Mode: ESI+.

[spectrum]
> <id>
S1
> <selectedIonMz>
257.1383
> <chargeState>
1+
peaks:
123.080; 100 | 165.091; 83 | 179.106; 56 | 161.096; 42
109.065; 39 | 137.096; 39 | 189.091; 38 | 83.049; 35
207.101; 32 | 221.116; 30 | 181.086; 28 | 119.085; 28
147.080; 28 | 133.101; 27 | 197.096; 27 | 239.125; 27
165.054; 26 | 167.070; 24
C13H21O5+; most likely C13H20O5 as [M+H]+. No structure assigned. tR 397 s.
Assigned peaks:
221.116 C13H17O3+ loss of 2 H2O
207.101 C12H15O3+ loss of CH6O2
189.091 C12H13O2+ loss of CH8O3
181.086 C10H13O3+ loss of C3H8O2
179.106 C11H15O2+ loss of C2H6O3
167.070 C9H11O3+ loss of C4H10O2
165.091 C10H13O2+ loss of C3H8O3
161.096 C11H13O+ loss of C2H8O4
147.080 C10H11O+
137.096 C9H13O+
133.101 C10H13+
123.080 C8H11O+
119.085 C9H11+
109.065 C7H9O+
83.049 C5H7O+

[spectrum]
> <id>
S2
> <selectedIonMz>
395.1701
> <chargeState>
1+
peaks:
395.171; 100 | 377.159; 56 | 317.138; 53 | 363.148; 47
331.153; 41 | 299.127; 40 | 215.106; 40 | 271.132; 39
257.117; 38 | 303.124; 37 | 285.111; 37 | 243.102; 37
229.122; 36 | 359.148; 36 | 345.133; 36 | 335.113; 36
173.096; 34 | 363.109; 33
C20H27O8+; most likely C20H26O8 as [M+H]+. No structure assigned. tR 397 s.
Assigned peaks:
395.171 C20H27O8+ (precursor)
377.159 C20H25O7+ loss of H2O
359.148 C20H23O6+ loss of 2 H2O
345.133 C19H21O6+ loss of CH6O2
331.153 C19H23O5+ loss of CH2O2 + H2O
317.138 C18H21O5+ loss of C2H6O3
299.127 C18H19O4+ loss of C2H8O4
285.111 C17H17O4+
271.132 C17H19O3+
257.117 C16H17O3+
243.102 C15H15O3+
229.122 C15H17O2+
215.106 C14H15O2+
173.096 C12H13O+

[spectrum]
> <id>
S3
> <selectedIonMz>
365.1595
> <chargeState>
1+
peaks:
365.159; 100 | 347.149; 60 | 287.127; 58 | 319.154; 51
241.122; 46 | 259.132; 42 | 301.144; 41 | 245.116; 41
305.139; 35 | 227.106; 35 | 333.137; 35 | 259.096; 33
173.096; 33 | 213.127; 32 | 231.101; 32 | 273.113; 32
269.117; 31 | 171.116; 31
C19H25O7+; most likely C19H24O7 as [M+H]+. No structure assigned. tR 398 s.
Assigned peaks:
365.159 C19H25O7+ (precursor)
347.149 C19H23O6+ loss of H2O
319.154 C18H23O5+ loss of CH2O2
301.144 C18H21O4+ loss of CH2O2 + H2O
287.127 C17H19O4+ loss of C2H6O3
269.117 C17H17O3+ loss of C2H8O4
259.132 C16H19O3+
259.096 C15H15O4+
245.116 C15H17O3+
241.122 C16H17O2+
231.101 C14H15O3+
227.106 C15H15O2+
213.127 C15H17O+
173.096 C12H13O+
171.116 C13H15+

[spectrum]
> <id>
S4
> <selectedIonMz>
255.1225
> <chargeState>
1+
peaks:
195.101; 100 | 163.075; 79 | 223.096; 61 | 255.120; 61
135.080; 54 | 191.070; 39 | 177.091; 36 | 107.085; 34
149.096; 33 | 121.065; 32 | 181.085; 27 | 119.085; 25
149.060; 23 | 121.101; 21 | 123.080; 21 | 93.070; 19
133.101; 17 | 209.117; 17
No annotation. tR 399 s.

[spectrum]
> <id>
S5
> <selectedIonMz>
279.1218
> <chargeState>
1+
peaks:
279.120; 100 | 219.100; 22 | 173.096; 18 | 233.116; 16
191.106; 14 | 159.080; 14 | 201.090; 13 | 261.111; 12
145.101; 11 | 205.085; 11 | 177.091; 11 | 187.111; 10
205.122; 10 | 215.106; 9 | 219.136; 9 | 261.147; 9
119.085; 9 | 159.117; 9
Unknown. tR 399 s.

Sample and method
Source given for the study: environmental samples
Extract: PPL solid-phase extraction
Method: laboratory 16
Material: algae extract 5% in marine DOM
Dataset: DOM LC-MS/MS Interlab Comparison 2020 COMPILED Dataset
